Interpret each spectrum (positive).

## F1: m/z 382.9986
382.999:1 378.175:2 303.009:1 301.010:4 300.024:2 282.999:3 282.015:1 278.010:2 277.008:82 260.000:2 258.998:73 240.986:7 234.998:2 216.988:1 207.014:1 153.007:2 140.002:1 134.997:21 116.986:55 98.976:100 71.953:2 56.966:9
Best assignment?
No annotation. Energy setting: 27.5.

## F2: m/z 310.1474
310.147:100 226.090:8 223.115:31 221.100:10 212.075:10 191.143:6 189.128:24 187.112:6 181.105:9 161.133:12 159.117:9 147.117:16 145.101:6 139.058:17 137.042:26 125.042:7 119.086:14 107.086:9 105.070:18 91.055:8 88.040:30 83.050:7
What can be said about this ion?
Composition C16H24NO3S+; not identified further. (p = 0.97). Energy setting: 27.5.
Peak assignments: m/z 310.147 C16H24NO3S+ (precursor); m/z 226.090 C11H16NO2S+ (loss of C5H8O); m/z 223.115 C13H19OS+ (loss of C3H5NO2); m/z 221.100 C13H17OS+ (loss of C3H7NO2); m/z 212.075 C10H14NO2S+ (loss of C6H10O); m/z 191.143 C13H19O+; m/z 189.128 C13H17O+; m/z 187.112 C13H15O+; m/z 181.105 C11H17S+; m/z 161.133 C12H17+; m/z 159.117 C12H15+; m/z 147.117 C11H15+; m/z 145.101 C11H13+; m/z 139.058 C8H11S+; m/z 137.042 C8H9S+; m/z 125.042 C7H9S+; m/z 119.086 C9H11+; m/z 107.086 C8H11+; m/z 105.070 C8H9+; m/z 91.055 C7H7+; m/z 88.040 C3H6NO2+; m/z 83.050 C5H7O+

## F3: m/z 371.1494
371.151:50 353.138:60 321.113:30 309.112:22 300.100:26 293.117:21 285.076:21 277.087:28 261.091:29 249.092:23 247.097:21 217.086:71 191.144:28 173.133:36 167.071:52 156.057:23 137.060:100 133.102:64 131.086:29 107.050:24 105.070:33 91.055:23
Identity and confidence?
Composition C21H23O6+; not identified further. (p = 0.99). Energy setting: 27.5.
Peak assignments: m/z 371.151 C21H23O6+ (precursor); m/z 353.138 C21H21O5+ (loss of H2O); m/z 321.113 C20H17O4+ (loss of CH6O2); m/z 309.112 C19H17O4+ (loss of C2H6O2); m/z 300.100 C17H16O5+•; m/z 293.117 C19H17O3+ (loss of C2H6O3); m/z 285.076 C16H13O5+ (loss of C5H10O); m/z 277.087 C18H13O3+ (loss of C3H10O3); m/z 261.091 C18H13O2+; m/z 249.092 C17H13O2+; m/z 247.097 C14H15O4+; m/z 217.086 C13H13O3+; m/z 191.144 C13H19O+; m/z 173.133 C13H17+; m/z 167.071 C9H11O3+; m/z 156.057 C11H8O+•; m/z 137.060 C8H9O2+; m/z 133.102 C10H13+; m/z 131.086 C10H11+; m/z 107.050 C7H7O+; m/z 105.070 C8H9+; m/z 91.055 C7H7+

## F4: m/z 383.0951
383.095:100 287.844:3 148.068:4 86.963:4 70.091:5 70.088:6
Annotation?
No confident match or formula. Energy setting: 27.5.

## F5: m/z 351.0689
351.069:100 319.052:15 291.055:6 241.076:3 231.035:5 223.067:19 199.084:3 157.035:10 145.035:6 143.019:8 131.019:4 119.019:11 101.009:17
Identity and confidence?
Unknown. Energy setting: 27.5.

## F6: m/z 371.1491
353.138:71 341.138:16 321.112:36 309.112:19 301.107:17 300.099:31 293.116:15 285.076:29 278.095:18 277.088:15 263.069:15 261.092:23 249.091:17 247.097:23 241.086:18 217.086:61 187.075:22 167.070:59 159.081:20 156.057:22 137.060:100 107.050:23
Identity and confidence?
Composition C21H23O6+; not identified further. (p = 0.99). Energy setting: 27.5.
Peak assignments: m/z 353.138 C21H21O5+ (loss of H2O); m/z 341.138 C20H21O5+ (loss of CH2O); m/z 321.112 C20H17O4+ (loss of CH6O2); m/z 309.112 C19H17O4+ (loss of C2H6O2); m/z 301.107 C17H17O5+ (loss of C4H6O); m/z 300.099 C17H16O5+•; m/z 285.076 C16H13O5+ (loss of C5H10O); m/z 278.095 C18H14O3+•; m/z 261.092 C18H13O2+; m/z 249.091 C17H13O2+; m/z 247.097 C14H15O4+; m/z 241.086 C15H13O3+; m/z 217.086 C13H13O3+; m/z 187.075 C12H11O2+; m/z 167.070 C9H11O3+; m/z 159.081 C11H11O+; m/z 156.057 C11H8O+•; m/z 137.060 C8H9O2+; m/z 107.050 C7H7O+

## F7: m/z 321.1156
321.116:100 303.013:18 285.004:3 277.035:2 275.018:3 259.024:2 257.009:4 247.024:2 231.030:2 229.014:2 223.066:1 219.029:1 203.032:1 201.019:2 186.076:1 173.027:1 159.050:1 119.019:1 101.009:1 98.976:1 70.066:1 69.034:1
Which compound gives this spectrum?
Not annotated. Energy setting: 27.5.

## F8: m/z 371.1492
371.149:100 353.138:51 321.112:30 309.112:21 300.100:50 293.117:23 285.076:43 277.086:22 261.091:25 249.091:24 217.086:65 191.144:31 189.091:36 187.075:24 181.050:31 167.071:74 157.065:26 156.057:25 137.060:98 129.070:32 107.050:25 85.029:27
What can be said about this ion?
Composition C21H23O6+; not identified further. (p = 0.99). Energy setting: 27.5.
Peak assignments: m/z 371.149 C21H23O6+ (precursor); m/z 353.138 C21H21O5+ (loss of H2O); m/z 321.112 C20H17O4+ (loss of CH6O2); m/z 309.112 C19H17O4+ (loss of C2H6O2); m/z 300.100 C17H16O5+•; m/z 293.117 C19H17O3+ (loss of C2H6O3); m/z 285.076 C16H13O5+ (loss of C5H10O); m/z 277.086 C18H13O3+ (loss of C3H10O3); m/z 261.091 C18H13O2+; m/z 249.091 C17H13O2+; m/z 217.086 C13H13O3+; m/z 191.144 C13H19O+; m/z 189.091 C12H13O2+; m/z 187.075 C12H11O2+; m/z 181.050 C9H9O4+; m/z 167.071 C9H11O3+; m/z 157.065 C11H9O+; m/z 156.057 C11H8O+•; m/z 137.060 C8H9O2+; m/z 129.070 C10H9+; m/z 107.050 C7H7O+; m/z 85.029 C4H5O2+

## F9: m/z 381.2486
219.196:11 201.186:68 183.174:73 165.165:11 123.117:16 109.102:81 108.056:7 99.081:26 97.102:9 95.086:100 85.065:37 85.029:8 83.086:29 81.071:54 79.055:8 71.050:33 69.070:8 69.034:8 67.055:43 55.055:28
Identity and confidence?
Ion C18H37O8+, likely [M+H]+ of C18H36O8; structure open. Class: Fatty Acyls. (p = 0.98). Energy setting: 27.5.
Peak assignments: m/z 219.196 C12H27O3+; m/z 201.186 C12H25O2+; m/z 183.174 C12H23O+; m/z 165.165 C12H21+; m/z 123.117 C9H15+; m/z 109.102 C8H13+; m/z 99.081 C6H11O+; m/z 97.102 C7H13+; m/z 95.086 C7H11+; m/z 85.065 C5H9O+; m/z 85.029 C4H5O2+; m/z 83.086 C6H11+; m/z 81.071 C6H9+; m/z 79.055 C6H7+; m/z 71.050 C4H7O+; m/z 69.070 C5H9+; m/z 69.034 C4H5O+; m/z 67.055 C5H7+; m/z 55.055 C4H7+

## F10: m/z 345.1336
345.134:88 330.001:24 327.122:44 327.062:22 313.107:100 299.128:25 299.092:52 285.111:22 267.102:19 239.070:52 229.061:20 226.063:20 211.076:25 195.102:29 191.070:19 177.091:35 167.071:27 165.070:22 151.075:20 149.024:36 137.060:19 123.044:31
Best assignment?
Composition C19H21O6+; not identified further. (p = 0.98). Energy setting: 27.5.
Peak assignments: m/z 345.134 C19H21O6+ (precursor); m/z 313.107 C18H17O5+ (loss of CH4O); m/z 299.128 C18H19O4+ (loss of CH2O2); m/z 299.092 C17H15O5+ (loss of C2H6O); m/z 267.102 C17H15O3+ (loss of C2H6O3); m/z 239.070 C15H11O3+; m/z 226.063 C14H10O3+•; m/z 211.076 C14H11O2+; m/z 195.102 C11H15O3+; m/z 191.070 C11H11O3+; m/z 177.091 C11H13O2+; m/z 167.071 C9H11O3+; m/z 165.070 C13H9+; m/z 151.075 C9H11O2+; m/z 149.024 C8H5O3+; m/z 137.060 C8H9O2+; m/z 123.044 C7H7O2+

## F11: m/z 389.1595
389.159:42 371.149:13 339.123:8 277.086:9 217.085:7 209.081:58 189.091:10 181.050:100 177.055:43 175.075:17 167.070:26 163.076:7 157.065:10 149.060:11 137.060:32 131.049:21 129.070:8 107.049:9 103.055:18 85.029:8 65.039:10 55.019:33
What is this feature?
Ion C21H25O7+, likely [M+H]+ of C21H24O7; structure open. Class: Furanoid lignans. (p = 0.75). Energy setting: 27.5.
Ranked candidates for C21H24O7 [M+H]+: Medioresil, COc1cc(C2OCC3C(c4cc(OC)c(O)c(OC)c4)OCC23)ccc1O 12%; COc1cc(CC2COCC2C(=O)c2cc(OC)c(O)c(OC)c2)ccc1O (in silico) 11%; something else 77%
Peak assignments: m/z 389.159 C21H25O7+ (precursor); m/z 371.149 C21H23O6+ (loss of H2O); m/z 339.123 C20H19O5+ (loss of CH6O2); m/z 277.086 C18H13O3+; m/z 217.085 C13H13O3+; m/z 209.081 C11H13O4+; m/z 189.091 C12H13O2+; m/z 181.050 C9H9O4+; m/z 177.055 C10H9O3+; m/z 175.075 C11H11O2+; m/z 167.070 C9H11O3+; m/z 163.076 C10H11O2+; m/z 157.065 C11H9O+; m/z 149.060 C9H9O2+; m/z 137.060 C8H9O2+; m/z 131.049 C9H7O+; m/z 129.070 C10H9+; m/z 107.049 C7H7O+; m/z 103.055 C8H7+; m/z 85.029 C4H5O2+; m/z 65.039 C5H5+; m/z 55.019 C3H3O+

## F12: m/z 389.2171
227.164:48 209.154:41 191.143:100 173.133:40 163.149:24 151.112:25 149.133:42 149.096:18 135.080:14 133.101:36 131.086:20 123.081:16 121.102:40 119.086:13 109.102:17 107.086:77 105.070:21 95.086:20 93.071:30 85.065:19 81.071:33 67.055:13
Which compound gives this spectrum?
Ion C19H33O8+, likely [M+H]+ of C19H32O8; structure open. Class: Fatty Acyls. (p = 0.96). Energy setting: 27.5.
Peak assignments: m/z 227.164 C13H23O3+; m/z 209.154 C13H21O2+; m/z 191.143 C13H19O+; m/z 173.133 C13H17+; m/z 163.149 C12H19+; m/z 151.112 C10H15O+; m/z 149.133 C11H17+; m/z 149.096 C10H13O+; m/z 135.080 C9H11O+; m/z 133.101 C10H13+; m/z 131.086 C10H11+; m/z 123.081 C8H11O+; m/z 121.102 C9H13+; m/z 119.086 C9H11+; m/z 109.102 C8H13+; m/z 107.086 C8H11+; m/z 105.070 C8H9+; m/z 95.086 C7H11+; m/z 93.071 C7H9+; m/z 85.065 C5H9O+; m/z 81.071 C6H9+; m/z 67.055 C5H7+

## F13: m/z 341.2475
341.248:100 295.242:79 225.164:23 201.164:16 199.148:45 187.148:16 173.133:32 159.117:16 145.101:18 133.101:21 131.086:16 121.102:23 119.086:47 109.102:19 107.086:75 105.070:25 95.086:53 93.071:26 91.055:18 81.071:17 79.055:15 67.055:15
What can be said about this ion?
Composition C23H33O2+; not identified further. (p = 0.99). Energy setting: 27.5.
Peak assignments: m/z 341.248 C23H33O2+ (precursor); m/z 295.242 C22H31+ (loss of CH2O2); m/z 225.164 C17H21+; m/z 201.164 C15H21+; m/z 199.148 C15H19+; m/z 187.148 C14H19+; m/z 173.133 C13H17+; m/z 159.117 C12H15+; m/z 145.101 C11H13+; m/z 133.101 C10H13+; m/z 131.086 C10H11+; m/z 121.102 C9H13+; m/z 119.086 C9H11+; m/z 109.102 C8H13+; m/z 107.086 C8H11+; m/z 105.070 C8H9+; m/z 95.086 C7H11+; m/z 93.071 C7H9+; m/z 91.055 C7H7+; m/z 81.071 C6H9+; m/z 79.055 C6H7+; m/z 67.055 C5H7+

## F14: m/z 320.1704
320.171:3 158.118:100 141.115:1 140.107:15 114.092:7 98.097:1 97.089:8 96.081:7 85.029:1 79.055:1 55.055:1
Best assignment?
Ion C14H26NO7+, likely [M+H]+ of C14H25NO7; structure open. (p = 0.95). Energy setting: 27.5.
Ranked candidates for C14H25NO7 [M+H]+: CC(CC1CCCC(=O)N1)OC1OC(CO)C(O)C(O)C1O (in silico) 20%; something else 80%
Peak assignments: m/z 320.171 C14H26NO7+ (precursor); m/z 158.118 C8H16NO2+; m/z 140.107 C8H14NO+; m/z 114.092 C6H12NO+; m/z 96.081 C6H10N+

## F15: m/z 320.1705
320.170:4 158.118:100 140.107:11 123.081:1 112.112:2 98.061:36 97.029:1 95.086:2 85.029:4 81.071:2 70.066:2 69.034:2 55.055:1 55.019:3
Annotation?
Composition C14H26NO7+; not identified further. (p = 1.00). Energy setting: 27.5.
Peak assignments: m/z 320.170 C14H26NO7+ (precursor); m/z 158.118 C8H16NO2+; m/z 140.107 C8H14NO+; m/z 98.061 C5H8NO+

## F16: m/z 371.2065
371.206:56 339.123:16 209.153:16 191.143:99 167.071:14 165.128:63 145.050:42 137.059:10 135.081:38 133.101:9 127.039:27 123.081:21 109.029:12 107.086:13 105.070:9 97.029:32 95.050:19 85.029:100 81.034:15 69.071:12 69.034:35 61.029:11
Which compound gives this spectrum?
Composition C19H31O7+; not identified further. (p = 0.97). Energy setting: 27.5.
Peak assignments: m/z 371.206 C19H31O7+ (precursor); m/z 209.153 C13H21O2+; m/z 191.143 C13H19O+; m/z 167.071 C9H11O3+; m/z 165.128 C11H17O+; m/z 145.050 C6H9O4+; m/z 137.059 C8H9O2+; m/z 135.081 C9H11O+; m/z 133.101 C10H13+; m/z 127.039 C6H7O3+; m/z 123.081 C8H11O+; m/z 109.029 C6H5O2+; m/z 107.086 C8H11+; m/z 105.070 C8H9+; m/z 97.029 C5H5O2+; m/z 95.050 C6H7O+; m/z 85.029 C4H5O2+; m/z 81.034 C5H5O+; m/z 69.071 C5H9+; m/z 69.034 C4H5O+; m/z 61.029 C2H5O2+

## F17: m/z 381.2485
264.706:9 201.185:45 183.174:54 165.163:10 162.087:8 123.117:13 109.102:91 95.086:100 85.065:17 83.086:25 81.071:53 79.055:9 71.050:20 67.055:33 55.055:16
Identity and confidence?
Ion C18H37O8+, likely [M+H]+ of C18H36O8; structure open. Class: Fatty Acyls. (p = 0.98). Energy setting: 27.5.
Peak assignments: m/z 201.185 C12H25O2+; m/z 183.174 C12H23O+; m/z 165.163 C12H21+; m/z 123.117 C9H15+; m/z 109.102 C8H13+; m/z 95.086 C7H11+; m/z 85.065 C5H9O+; m/z 83.086 C6H11+; m/z 81.071 C6H9+; m/z 79.055 C6H7+; m/z 71.050 C4H7O+; m/z 67.055 C5H7+; m/z 55.055 C4H7+

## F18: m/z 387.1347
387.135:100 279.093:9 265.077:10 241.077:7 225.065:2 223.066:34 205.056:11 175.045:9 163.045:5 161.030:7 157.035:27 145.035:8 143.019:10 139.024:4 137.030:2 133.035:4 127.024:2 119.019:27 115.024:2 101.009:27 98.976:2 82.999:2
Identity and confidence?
Unknown. Energy setting: 27.5.

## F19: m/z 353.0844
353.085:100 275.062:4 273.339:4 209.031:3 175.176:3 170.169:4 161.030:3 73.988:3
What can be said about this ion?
No confident match or formula. Energy setting: 27.5.

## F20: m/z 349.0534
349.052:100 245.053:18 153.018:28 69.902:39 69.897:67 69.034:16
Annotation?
No annotation. Energy setting: 27.5.

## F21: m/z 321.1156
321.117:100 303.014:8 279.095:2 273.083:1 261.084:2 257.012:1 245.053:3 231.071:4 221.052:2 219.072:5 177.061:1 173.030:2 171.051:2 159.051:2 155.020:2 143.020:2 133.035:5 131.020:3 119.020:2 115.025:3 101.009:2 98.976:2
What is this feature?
Not annotated. Energy setting: 27.5.

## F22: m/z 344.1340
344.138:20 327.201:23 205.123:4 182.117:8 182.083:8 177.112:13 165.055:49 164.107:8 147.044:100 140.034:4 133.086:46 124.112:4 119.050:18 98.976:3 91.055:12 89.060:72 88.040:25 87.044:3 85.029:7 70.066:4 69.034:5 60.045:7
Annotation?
Composition C15H22NO8+; not identified further. (p = 1.00). Energy setting: 27.5.
Peak assignments: m/z 344.138 C15H22NO8+ (precursor); m/z 182.117 C10H16NO2+; m/z 177.112 C8H17O4+; m/z 165.055 C9H9O3+; m/z 164.107 C10H14NO+; m/z 147.044 C9H7O2+; m/z 133.086 C6H13O3+; m/z 119.050 C8H7O+; m/z 91.055 C7H7+; m/z 89.060 C4H9O2+; m/z 85.029 C4H5O2+; m/z 69.034 C4H5O+

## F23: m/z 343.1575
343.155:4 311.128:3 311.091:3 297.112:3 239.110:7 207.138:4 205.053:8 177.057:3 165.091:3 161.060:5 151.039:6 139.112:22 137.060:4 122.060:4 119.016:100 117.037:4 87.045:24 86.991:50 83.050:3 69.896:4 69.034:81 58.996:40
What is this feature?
Unassigned. Energy setting: 27.5.

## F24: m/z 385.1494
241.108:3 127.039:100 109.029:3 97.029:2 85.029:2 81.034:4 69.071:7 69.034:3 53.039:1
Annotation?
Ion C18H25O9+, likely [M+H]+ of C18H24O9; structure open. Class: Saccharolipids. (p = 0.93). Energy setting: 27.5.
Peak assignments: m/z 127.039 C6H7O3+; m/z 81.034 C5H5O+; m/z 69.071 C5H9+

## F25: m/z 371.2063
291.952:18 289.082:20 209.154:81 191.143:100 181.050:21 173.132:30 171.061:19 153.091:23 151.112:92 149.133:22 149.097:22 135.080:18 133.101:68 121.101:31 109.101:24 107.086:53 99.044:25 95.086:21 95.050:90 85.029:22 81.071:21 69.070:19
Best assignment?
Composition C19H31O7+; not identified further. (p = 1.00). Energy setting: 27.5.
Peak assignments: m/z 209.154 C13H21O2+; m/z 191.143 C13H19O+; m/z 181.050 C9H9O4+; m/z 173.132 C13H17+; m/z 153.091 C9H13O2+; m/z 151.112 C10H15O+; m/z 149.133 C11H17+; m/z 149.097 C10H13O+; m/z 135.080 C9H11O+; m/z 133.101 C10H13+; m/z 121.101 C9H13+; m/z 109.101 C8H13+; m/z 107.086 C8H11+; m/z 99.044 C5H7O2+; m/z 95.086 C7H11+; m/z 95.050 C6H7O+; m/z 85.029 C4H5O2+; m/z 81.071 C6H9+; m/z 69.070 C5H9+

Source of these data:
Source given for the study: Punica granatum
MS platform: Q Exactive
Title: Reference metabolome of Punica granatum, several tissues, redundant spectra removed
